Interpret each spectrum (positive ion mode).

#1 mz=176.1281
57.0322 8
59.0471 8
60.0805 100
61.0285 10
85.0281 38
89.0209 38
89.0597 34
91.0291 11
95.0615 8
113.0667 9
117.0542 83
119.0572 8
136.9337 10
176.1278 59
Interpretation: Ion formula C8H18NO3+; adduct and structure open. RT 1.5 min.
Assigned peaks: m/z 60.0805 C3H10N+ (loss of C5H8O3) | m/z 61.0285 C2H5O2+ (loss of C6H13NO) | m/z 85.0281 C4H5O2+ (loss of C4H13NO) | m/z 89.0597 C4H9O2+ (loss of C4H9NO) | m/z 117.0542 C5H9O3+ (loss of C3H9N) | m/z 176.1278 C8H18NO3+ precursor
Chance of each structure for C8H18NO3 [M]+: (3-carboxy-3-methoxypropyl)-trimethylazanium, COC(CC[N+](C)(C)C)C(=O)O, p=14% | COC(=O)C(O)CC[N+](C)(C)C (in silico), p=6% | none of these, p=80%

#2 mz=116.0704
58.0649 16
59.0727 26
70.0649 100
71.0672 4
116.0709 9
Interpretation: Best structure, with high confidence: Proline, O=C(O)C1CCCN1 (C5H9NO2, [M+H]+). Class: Carboxylic acids and derivatives. RT 1.3 min.
Assigned peaks: m/z 58.0649 C3H8N+ (loss of C2H2O2) | m/z 70.0649 C4H8N+ pyrrolinium (proline/pyrrolidine immonium) | m/z 116.0709 C5H10NO2+ precursor
Chance of each structure for C5H9NO2 [M+H]+: Proline, O=C(O)C1CCCN1, p=91% | none of these, p=9%

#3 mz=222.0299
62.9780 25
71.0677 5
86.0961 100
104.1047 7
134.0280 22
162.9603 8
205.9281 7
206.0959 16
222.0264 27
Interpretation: Ion formula C5H14KNO4P+; adduct and structure open. This ion alone may not settle the call. RT 1.3 min.
Assigned peaks: m/z 86.0961 C5H12N+ (loss of H2KO4P) | m/z 222.0264 C5H14KNO4P+ precursor

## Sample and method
Source given for the study: Homo sapiens
MS platform: 6545 Q-TOF LC/MS
Preparation in this study: 5 million A549 cells extracted with cold methanol/water, lyophilized, redissolved in acetonitrile/water; Agilent 1290 UHPLC with Poroshell 120 SB-C18 column, Agilent 6545 Q-TOF.
Project: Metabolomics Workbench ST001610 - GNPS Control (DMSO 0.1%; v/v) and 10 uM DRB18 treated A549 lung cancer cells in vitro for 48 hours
